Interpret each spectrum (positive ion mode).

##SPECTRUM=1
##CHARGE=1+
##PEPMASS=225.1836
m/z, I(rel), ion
225.184, 100, precursor
223.168, 5, 
210.158, 3, 
209.153, 26, C13H21O2+ (loss of CH4)
183.137, 4, C11H19O2+ (loss of C3H6)
125.096, 3, C8H13O+
125.059, 5, C7H9O2+
121.064, 4, C8H9O+
113.059, 10, C6H9O2+
111.042, 23, C6H7O2+
107.084, 7, C8H11+
99.041, 5, C5H7O2+
97.062, 3, 
95.084, 7, C7H11+
$$$$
C14H25O2+; most likely C14H24O2 as [M+H]+. No structure assigned. Retention time: 8.7 min.

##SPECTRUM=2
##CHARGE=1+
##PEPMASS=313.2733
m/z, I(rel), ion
313.274, 67, precursor
257.248, 10, C16H33O2+ (loss of C3H4O)
239.237, 11, C16H31O+ (loss of C3H6O2)
149.132, 8, C11H17+
147.082, 10, 
125.132, 8, C9H17+
123.115, 6, C9H15+
117.089, 10, C6H13O2+
111.114, 35, C8H15+
111.078, 9, C7H11O+
109.099, 19, C8H13+
98.103, 7, 
97.100, 100, C7H13+
95.084, 62, C7H11+
$$$$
The ion is C19H37O3+. Retention time: 12.4 min.

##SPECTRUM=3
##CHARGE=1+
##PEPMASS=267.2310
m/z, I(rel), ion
267.231, 100, precursor
265.215, 3, 
252.204, 2, 
251.200, 12, C16H27O2+ (loss of CH4)
225.184, 1, C14H25O2+ (loss of C3H6)
223.169, 3, C14H23O2+ (loss of C3H8)
125.059, 2, C7H9O2+
113.058, 5, C6H9O2+
111.042, 11, C6H7O2+
107.084, 2, C8H11+
107.047, 4, C7H7O+
97.063, 2, C6H9O+
97.026, 1, C5H5O2+
95.084, 2, C7H11+
$$$$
C17H31O2+; most likely C17H30O2 as [M+H]+. No structure assigned. Retention time: 10.4 min.

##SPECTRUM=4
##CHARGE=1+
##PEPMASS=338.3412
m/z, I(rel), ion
338.341, 63, precursor
321.315, 32, C22H41O+ (loss of NH3)
135.116, 41, C10H15+
128.106, 36, C7H14NO+
125.095, 30, C8H13O+
121.099, 34, C9H13+
114.090, 42, C6H12NO+
111.115, 40, C8H15+
111.079, 33, C7H11O+
109.099, 40, C8H13+
100.074, 46, C5H10NO+
97.099, 100, C7H13+
97.063, 38, C6H9O+
95.084, 60, C7H11+
$$$$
[M+H]+ of C22H43NO. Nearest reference: FA 22:1 amide; the fit is partial. Retention time: 14.3 min.

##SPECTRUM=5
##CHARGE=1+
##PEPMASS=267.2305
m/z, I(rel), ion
267.231, 100, precursor
265.216, 4, 
252.203, 2, 
251.201, 14, C16H27O2+ (loss of CH4)
227.106, 3, 
224.172, 3, 
223.169, 17, C14H23O2+ (loss of C3H8)
125.059, 2, C7H9O2+
121.063, 2, C8H9O+
113.058, 5, C6H9O2+
111.043, 16, C6H7O2+
107.048, 20, C7H7O+
97.063, 2, C6H9O+
95.084, 2, C7H11+
$$$$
C17H31O2+; most likely C17H30O2 as [M+H]+. No structure assigned. Retention time: 10.4 min.

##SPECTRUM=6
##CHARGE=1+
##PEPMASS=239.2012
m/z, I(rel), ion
239.200, 100, precursor
237.185, 5, 
224.171, 2, 
223.169, 17, C14H23O2+ (loss of CH4)
125.058, 2, C7H9O2+
121.100, 2, C9H13+
113.058, 5, C6H9O2+
111.042, 13, C6H7O2+
109.063, 1, C7H9O+
107.083, 3, C8H11+
99.042, 2, C5H7O2+
97.063, 2, C6H9O+
97.027, 1, C5H5O2+
95.084, 3, C7H11+
$$$$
C15H27O2+; most likely C15H26O2 as [M+H]+. No structure assigned. Retention time: 9.4 min.

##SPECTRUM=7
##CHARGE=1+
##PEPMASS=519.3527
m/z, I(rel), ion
501.346, 8, 
437.195, 9, 
294.206, 16, C17H28NO3+
260.173, 9, 
259.168, 39, C17H23O2+
227.158, 13, 
226.155, 100, 
209.130, 7, C16H17+
208.144, 5, C11H18N3O+
194.160, 5, 
193.159, 44, C13H21O+
133.085, 15, 
129.101, 14, C6H13N2O+
124.078, 6, 
$$$$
C28H47N4O5+; most likely C28H46N4O5 as [M+H]+. No structure assigned. Likely class: Carboxylic acids and derivatives. Retention time: 9.0 min.
Possible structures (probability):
- 0.43 CC(C)CCCCCC=CC=CC(=O)NC(C(=O)NC1CCCCNC(=O)C=CC(C)NC1=O)C(C)O as [M+H]+
- 0.06 CC(C)CCCCCC=CC=CC(=O)NC(C(=O)NC1CC(O)CCNC(=O)CCC(C)NC1=O)C(C)O as [M+H-H2O]+
- 0.51 none of these

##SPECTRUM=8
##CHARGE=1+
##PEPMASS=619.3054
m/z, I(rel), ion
619.306, 100, precursor
602.297, 2, 
601.297, 6, C35H39F2N4O3+ (loss of H2O)
580.312, 2, 
554.261, 2, 
553.253, 4, 
338.307, 2, 
337.310, 4, 
312.168, 3, 
141.114, 2, 
133.063, 3, 
129.051, 2, C7H7F2+
120.088, 12, 
119.084, 20, 
$$$$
Best formula C35H40F2N4O4 as [M+H]+; not identified further. Retention time: 12.5 min.

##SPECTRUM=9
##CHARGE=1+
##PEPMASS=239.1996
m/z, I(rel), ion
239.200, 100, precursor
237.184, 4, 
224.171, 3, 
223.169, 20, C14H23O2+ (loss of CH4)
197.154, 2, C12H21O2+ (loss of C3H6)
127.074, 2, C7H11O2+
125.058, 3, C7H9O2+
113.058, 7, C6H9O2+
111.042, 16, C6H7O2+
109.099, 2, C8H13+
107.084, 4, C8H11+
97.063, 2, C6H9O+
95.084, 4, C7H11+
95.047, 2, C6H7O+
$$$$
C15H27O2+; most likely C15H26O2 as [M+H]+. No structure assigned. Retention time: 9.3 min.

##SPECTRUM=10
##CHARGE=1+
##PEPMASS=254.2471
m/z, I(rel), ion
135.115, 32, C10H15+
128.106, 54, C7H14NO+
121.100, 27, C9H13+
117.069, 28, 
114.092, 62, C6H12NO+
111.114, 25, 
111.079, 100, C7H11O+
109.099, 50, C8H13+
107.084, 25, C8H11+
105.070, 41, C8H9+
100.074, 33, C5H10NO+
97.100, 89, C7H13+
97.062, 35, C6H9O+
95.083, 89, C7H11+
$$$$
The ion is C16H32NO+. Retention time: 11.2 min.

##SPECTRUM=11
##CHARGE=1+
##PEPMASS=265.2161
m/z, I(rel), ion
265.212, 8, precursor
251.195, 4, 
224.173, 17, 
223.169, 86, C14H23O2+ (loss of C3H6)
165.130, 4, 
139.036, 7, 
123.042, 12, C7H7O2+
121.062, 5, C8H9O+
111.043, 21, C6H7O2+
109.098, 4, 
108.049, 6, 
107.084, 5, C8H11+
107.048, 100, C7H7O+
95.083, 8, 
$$$$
The ion is C17H29O2+. Retention time: 10.3 min.

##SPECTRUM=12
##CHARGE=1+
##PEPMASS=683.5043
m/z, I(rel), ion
683.505, 96, precursor
552.413, 12, 
457.336, 17, C23H45N4O5+
453.342, 20, C24H45N4O4+
439.328, 26, C23H43N4O4+
340.259, 46, 
326.243, 47, 
245.186, 19, 
228.178, 17, 
227.175, 100, C12H23N2O2+
213.159, 48, 
199.180, 63, C11H23N2O+
185.166, 21, 
133.084, 22, 
$$$$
C35H67N6O7+; most likely C35H66N6O7 as [M+H]+. No structure assigned. Retention time: 8.5 min.

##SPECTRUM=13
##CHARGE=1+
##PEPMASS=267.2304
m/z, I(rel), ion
267.232, 100, precursor
265.215, 3, 
252.203, 3, 
251.200, 14, C16H27O2+ (loss of CH4)
224.172, 3, 
223.169, 14, C14H23O2+ (loss of C3H8)
127.074, 2, C7H11O2+
125.058, 2, C7H9O2+
121.064, 2, C8H9O+
113.058, 4, C6H9O2+
111.042, 15, C6H7O2+
107.047, 16, C7H7O+
97.063, 2, C6H9O+
95.084, 3, C7H11+
$$$$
C17H31O2+; most likely C17H30O2 as [M+H]+. No structure assigned. Retention time: 10.4 min.

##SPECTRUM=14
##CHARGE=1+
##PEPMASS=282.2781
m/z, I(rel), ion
282.278, 34, precursor
149.131, 23, C11H17+
135.116, 26, C10H15+
128.105, 19, C7H14NO+
121.100, 39, C9H13+
114.090, 48, C6H12NO+
111.116, 24, C8H15+
111.079, 33, C7H11O+
109.100, 30, C8H13+
107.084, 22, C8H11+
100.074, 45, C5H10NO+
97.100, 100, C7H13+
97.063, 55, C6H9O+
95.084, 60, C7H11+
$$$$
C18H35NO, [M+H]+: FA 18:1 amide or an isomer (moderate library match). Double-bond position and branching are not determined. Retention time: 12.4 min.

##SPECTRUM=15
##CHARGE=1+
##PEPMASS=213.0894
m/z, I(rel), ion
213.090, 14, precursor
177.069, 21, C14H9+ (loss of 2 H2O)
176.062, 18, 
167.084, 31, C13H11+ (loss of CH2O2)
166.076, 26, 
165.070, 58, C13H9+ (loss of CH4O2)
152.061, 60, 
137.059, 27, C8H9O2+ (loss of C6H4)
135.042, 60, C8H7O2+ (loss of C6H6)
128.062, 17, 
107.047, 100, C7H7O+
105.068, 59, C8H9+
105.042, 15, 
103.052, 48, C8H7+
$$$$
The ion is C14H13O2+. Retention time: 8.6 min.

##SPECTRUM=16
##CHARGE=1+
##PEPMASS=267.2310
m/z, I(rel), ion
267.231, 100, precursor
265.216, 3, 
252.203, 2, 
251.200, 13, C16H27O2+ (loss of CH4)
139.075, 1, C8H11O2+
127.073, 1, C7H11O2+
125.059, 2, C7H9O2+
113.058, 5, C6H9O2+
111.043, 11, C6H7O2+
109.099, 1, C8H13+
107.084, 1, C8H11+
97.063, 2, C6H9O+
97.027, 1, C5H5O2+
95.084, 2, C7H11+
$$$$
C17H31O2+; most likely C17H30O2 as [M+H]+. No structure assigned. Retention time: 10.5 min.

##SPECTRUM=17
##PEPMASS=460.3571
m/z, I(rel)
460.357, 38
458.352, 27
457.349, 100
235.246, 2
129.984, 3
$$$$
Not annotated. Retention time: 12.6 min.

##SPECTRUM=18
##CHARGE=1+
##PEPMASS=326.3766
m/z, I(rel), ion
326.377, 100, precursor
187.222, 1, 
186.222, 14, C12H28N+
184.205, 2, C12H26N+
$$$$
Didecyl-dimethylammonium, CCCCCCCCCC[N+](C)(C)CCCCCCCCCC or a close isomer (C22H48N, [M]+). Retention time: 11.8 min.
Possible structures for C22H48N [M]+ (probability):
- 0.96 Didecyl-dimethylammonium, CCCCCCCCCC[N+](C)(C)CCCCCCCCCC
- 0.04 none of these

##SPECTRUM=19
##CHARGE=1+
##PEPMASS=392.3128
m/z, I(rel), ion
374.301, 15, C24H40NO2+ (loss of H2O)
318.240, 13, C20H32NO2+ (loss of C4H10O)
290.210, 21, C18H28NO2+
277.196, 25, 
276.192, 100, C17H26NO2+
250.177, 14, C15H24NO2+
221.175, 29, 
192.137, 13, C12H18NO+
178.121, 15, C11H16NO+
164.104, 15, C10H14NO+
150.088, 21, C9H12NO+
149.022, 13, C8H5O3+
136.073, 17, C8H10NO+
108.040, 12, 
$$$$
Best ion formula, uncertain: C24H42NO3+. Retention time: 11.7 min.

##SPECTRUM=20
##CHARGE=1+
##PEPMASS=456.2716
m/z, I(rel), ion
454.175, 15, 
453.165, 32, 
377.210, 36, 
315.253, 68, C18H35O4+
297.241, 10, C18H33O3+
284.259, 10, 
223.207, 14, 
197.020, 73, 
173.022, 24, 
155.084, 12, C12H11+
155.009, 55, C3H8O5P+
118.055, 11, 
117.053, 100, C5H9O3+
98.982, 20, H4O4P+
$$$$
The ion is C20H43NO8P+. Retention time: 8.8 min.

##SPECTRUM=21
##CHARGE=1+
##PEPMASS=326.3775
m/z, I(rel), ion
326.377, 100, precursor
187.225, 3, 
186.222, 18, C12H28N+
184.206, 3, 
157.082, 1, 
121.100, 1, 
107.964, 1, 
97.100, 1, 
$$$$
Didecyl-dimethylammonium, CCCCCCCCCC[N+](C)(C)CCCCCCCCCC or a close isomer (C22H48N, [M]+). Likely class: Organonitrogen compounds. Retention time: 11.7 min.
Possible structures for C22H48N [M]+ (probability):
- 0.96 Didecyl-dimethylammonium, CCCCCCCCCC[N+](C)(C)CCCCCCCCCC
- 0.04 none of these

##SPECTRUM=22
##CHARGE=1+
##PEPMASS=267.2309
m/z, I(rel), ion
267.231, 100, precursor
265.217, 4, 
252.203, 2, 
251.200, 15, C16H27O2+ (loss of CH4)
223.169, 8, C14H23O2+ (loss of C3H8)
127.074, 2, C7H11O2+
125.058, 2, C7H9O2+
113.058, 6, C6H9O2+
112.046, 2, 
111.042, 16, C6H7O2+
109.063, 2, C7H9O+
107.047, 10, C7H7O+
97.062, 2, C6H9O+
95.083, 2, C7H11+
$$$$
C17H31O2+; most likely C17H30O2 as [M+H]+. No structure assigned. Retention time: 10.4 min.

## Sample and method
Organism or sample type: Photorhabdus
MS platform: impact
Study design: UPLC-HRMS screen of 30 entomopathogenic bacterial strains of the genera Xenorhabdus and Photorhabdus. Culture extracts of each strain were measured alongside blanks and medium controls to compare their metabolite profiles.
Preparation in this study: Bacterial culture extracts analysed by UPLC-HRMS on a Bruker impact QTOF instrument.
Title: Xenorhabdus Photorhabdus GoetheUni
Repository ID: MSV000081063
